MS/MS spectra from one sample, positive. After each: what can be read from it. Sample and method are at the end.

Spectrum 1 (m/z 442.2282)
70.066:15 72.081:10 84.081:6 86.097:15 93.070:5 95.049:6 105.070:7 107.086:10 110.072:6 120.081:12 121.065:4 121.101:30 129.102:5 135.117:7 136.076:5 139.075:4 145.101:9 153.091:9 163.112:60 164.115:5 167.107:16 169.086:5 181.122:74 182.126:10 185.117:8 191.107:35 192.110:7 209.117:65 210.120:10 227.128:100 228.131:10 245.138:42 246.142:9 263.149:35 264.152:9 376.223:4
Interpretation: Fragment formulas: 227.128 C12H19O4+, 209.117 C12H17O3+, 181.122 C11H17O2+, 163.112 C11H15O+. Likely formula C18H32O11 ([M+NH4]+, ion C18H36NO11+). RT = 2.5 min

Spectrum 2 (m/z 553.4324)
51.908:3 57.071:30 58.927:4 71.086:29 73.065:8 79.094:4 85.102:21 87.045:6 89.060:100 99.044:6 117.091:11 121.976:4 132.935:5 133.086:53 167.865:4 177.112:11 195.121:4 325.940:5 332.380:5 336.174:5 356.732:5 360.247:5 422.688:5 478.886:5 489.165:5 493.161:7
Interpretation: Main product ions: 133.086 C6H13O3+, 89.060 C4H9O2+, 57.071 C4H9+. Likely formula C29H60O9 ([M+H]+, ion C29H61O9+). Class: Organooxygen compounds. RT = 6.1 min.
Candidates for C29H60O9 [M+H]+, with the chance of each: CCCCCCCCCCCCCOCCOCCOCCOCCOCCOCCOCCOCCO (27%); CCCCCCC(C)CCCCCOCCOCCOCCOCCOCCOCCOCCOCCO (in silico) (3%); other (70%)

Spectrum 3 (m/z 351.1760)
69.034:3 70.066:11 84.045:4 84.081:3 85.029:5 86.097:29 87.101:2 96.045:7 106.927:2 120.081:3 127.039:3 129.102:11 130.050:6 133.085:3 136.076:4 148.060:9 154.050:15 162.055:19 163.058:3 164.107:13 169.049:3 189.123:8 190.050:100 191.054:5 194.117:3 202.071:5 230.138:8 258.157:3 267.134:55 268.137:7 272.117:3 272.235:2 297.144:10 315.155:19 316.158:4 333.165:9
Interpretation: Main product ions: 267.134 C13H19N2O4+, 190.050 C10H8NO3+. Likely formula C14H26N2O8 ([M+H]+, ion C14H27N2O8+). Class: Carboxylic acids and derivatives. RT = 0.4 min

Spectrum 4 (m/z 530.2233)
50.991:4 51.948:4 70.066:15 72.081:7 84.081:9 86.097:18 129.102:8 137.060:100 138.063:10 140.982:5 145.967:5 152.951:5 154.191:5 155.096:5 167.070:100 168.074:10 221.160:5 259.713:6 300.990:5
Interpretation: Peaks explained: 167.070 C9H11O3+, 137.060 C8H9O2+. Likely formula C24H32O12 ([M+NH4]+, ion C24H36NO12+). RT = 2.1 min

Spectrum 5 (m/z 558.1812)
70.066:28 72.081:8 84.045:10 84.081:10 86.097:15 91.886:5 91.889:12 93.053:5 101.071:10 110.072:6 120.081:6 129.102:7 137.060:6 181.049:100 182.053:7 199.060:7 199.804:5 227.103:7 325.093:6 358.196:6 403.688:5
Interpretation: Fragments: 325.093 C15H17O8+, 199.060 C9H11O5+, 181.049 C9H9O4+. The ion is C24H32NO14+. Class: Tannins. RT = 2.7 min

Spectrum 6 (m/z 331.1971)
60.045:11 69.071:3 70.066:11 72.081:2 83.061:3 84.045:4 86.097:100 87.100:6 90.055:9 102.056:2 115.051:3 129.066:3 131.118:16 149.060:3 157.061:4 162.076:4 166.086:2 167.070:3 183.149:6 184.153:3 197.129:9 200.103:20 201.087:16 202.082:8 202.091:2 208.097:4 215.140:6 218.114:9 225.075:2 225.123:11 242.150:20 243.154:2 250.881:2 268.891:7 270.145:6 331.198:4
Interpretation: Fragment formulas: 200.103 C8H14N3O3+, 86.097 C5H12N+. Likely formula C14H26N4O5 ([M+H]+, ion C14H27N4O5+). RT = 0.6 min.
Candidates for C14H26N4O5 [M+H]+, with the chance of each: Leu-Gln-Ala, CC(C)CC(N)C(=O)NC(CCC(N)=O)C(=O)NC(C)C(=O)O (16%); Ile-Gln-Ala, CCC(C)C(N)C(=O)NC(CCC(N)=O)C(=O)NC(C)C(=O)O (13%); other (71%)

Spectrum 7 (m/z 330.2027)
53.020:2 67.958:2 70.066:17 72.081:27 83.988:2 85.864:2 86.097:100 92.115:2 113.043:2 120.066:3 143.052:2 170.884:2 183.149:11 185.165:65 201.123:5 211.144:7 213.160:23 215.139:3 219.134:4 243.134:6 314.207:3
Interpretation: Assigned ions: 213.160 C11H21N2O2+, 185.165 C10H21N2O+, 86.097 C5H12N+, 72.081 C4H10N+. The ion is C15H28N3O5+. RT = 0.7 min

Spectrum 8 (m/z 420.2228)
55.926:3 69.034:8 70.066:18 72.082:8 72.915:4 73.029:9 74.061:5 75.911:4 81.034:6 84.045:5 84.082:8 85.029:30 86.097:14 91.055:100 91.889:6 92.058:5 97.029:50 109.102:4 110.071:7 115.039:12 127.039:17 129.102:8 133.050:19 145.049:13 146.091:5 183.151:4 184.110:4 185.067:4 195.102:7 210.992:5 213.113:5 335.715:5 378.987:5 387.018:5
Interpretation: Main product ions: 133.050 C5H9O4+, 97.029 C5H5O2+, 91.055 C7H7+, 85.029 C4H5O2+. Likely formula C19H30O9 ([M+NH4]+, ion C19H34NO9+). RT = 2.2 min

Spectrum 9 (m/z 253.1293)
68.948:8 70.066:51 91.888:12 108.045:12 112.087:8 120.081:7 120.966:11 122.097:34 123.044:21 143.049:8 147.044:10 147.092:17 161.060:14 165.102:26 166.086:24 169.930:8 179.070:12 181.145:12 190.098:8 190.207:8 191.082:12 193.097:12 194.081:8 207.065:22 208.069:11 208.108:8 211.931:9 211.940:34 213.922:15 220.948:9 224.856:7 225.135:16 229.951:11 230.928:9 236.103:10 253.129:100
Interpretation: Assigned ions: 166.086 C9H12NO2+, 165.102 C9H13N2O+, 147.092 C9H11N2+, 123.044 C7H7O2+, 122.097 C8H12N+, 70.066 C4H8N+. The ion is C11H17N4O3+. RT = 0.7 min

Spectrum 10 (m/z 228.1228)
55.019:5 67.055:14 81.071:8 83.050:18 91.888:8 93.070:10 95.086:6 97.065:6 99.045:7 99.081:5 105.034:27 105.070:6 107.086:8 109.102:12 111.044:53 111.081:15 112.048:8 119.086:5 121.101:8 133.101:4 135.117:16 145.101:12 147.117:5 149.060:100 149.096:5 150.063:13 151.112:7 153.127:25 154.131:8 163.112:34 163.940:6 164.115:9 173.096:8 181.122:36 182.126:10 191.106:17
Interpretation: Fragments: 153.127 C10H17O+, 149.060 C9H9O2+, 135.117 C10H15+, 111.044 C6H7O2+, 105.034 C7H5O+, 83.050 C5H7O+. Likely formula C11H14O4 ([M+NH4]+, ion C11H18NO4+). Class: Benzene and substituted derivatives. RT = 3.2 min.
Candidates for C11H14O4 [M+NH4]+, with the chance of each: 2-(2-Hydroxyethoxy)ethyl benzoate, O=C(OCCOCCO)c1ccccc1 (44%); other (56%)

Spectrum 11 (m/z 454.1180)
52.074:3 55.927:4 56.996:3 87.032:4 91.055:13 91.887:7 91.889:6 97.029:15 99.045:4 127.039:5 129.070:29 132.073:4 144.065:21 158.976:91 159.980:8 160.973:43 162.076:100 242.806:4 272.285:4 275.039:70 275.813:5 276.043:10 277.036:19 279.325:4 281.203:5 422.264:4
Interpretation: Fragments: 275.039 C16H13Cl2+, 162.076 C6H12NO4+, 158.976 C7H5Cl2+, 144.065 C6H10NO3+, 129.070 C10H9+, 97.029 C5H5O2+. Likely formula C22H25Cl2NO5 ([M+H]+, ion C22H26Cl2NO5+). RT = 3.6 min.
Candidates for C22H25Cl2NO5 [M+H]+, with the chance of each: OCC1OC(NC2CCC(c3ccc(Cl)c(Cl)c3)c3ccccc32)C(O)C(O)C1O (11%); O=C(CNC1CCC(c2ccc(Cl)c(Cl)c2)c2ccccc21)C(O)C(O)C(O)CO (in silico) (4%); other (85%)

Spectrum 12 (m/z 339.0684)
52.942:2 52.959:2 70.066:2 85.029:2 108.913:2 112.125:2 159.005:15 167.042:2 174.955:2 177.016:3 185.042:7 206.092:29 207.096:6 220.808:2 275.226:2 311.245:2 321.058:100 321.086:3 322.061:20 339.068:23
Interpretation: Peaks explained: 321.058 C13H14NaO8+, 185.042 C6H10NaO5+, 159.005 C7H4NaO3+. Likely formula C13H16O9 ([M+Na]+, ion C13H16NaO9+). RT = 0.8 min

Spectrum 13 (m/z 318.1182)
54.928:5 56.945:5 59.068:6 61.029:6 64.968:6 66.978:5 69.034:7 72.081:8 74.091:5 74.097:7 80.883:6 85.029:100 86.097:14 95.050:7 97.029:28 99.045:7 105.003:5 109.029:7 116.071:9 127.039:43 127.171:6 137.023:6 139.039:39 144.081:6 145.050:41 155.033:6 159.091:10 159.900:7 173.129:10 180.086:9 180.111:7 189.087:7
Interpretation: Fragment formulas: 180.086 C6H14NO5+, 145.050 C6H9O4+, 139.039 C7H7O3+, 127.039 C6H7O3+, 97.029 C5H5O2+, 85.029 C4H5O2+. The ion is C13H20NO8+. Class: Organooxygen compounds. RT = 0.8 min

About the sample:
Species: Homo sapiens
Mass spectrometer: Q Exactive
Study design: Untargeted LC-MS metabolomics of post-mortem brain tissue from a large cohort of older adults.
Run details: material: brain tissue
Study: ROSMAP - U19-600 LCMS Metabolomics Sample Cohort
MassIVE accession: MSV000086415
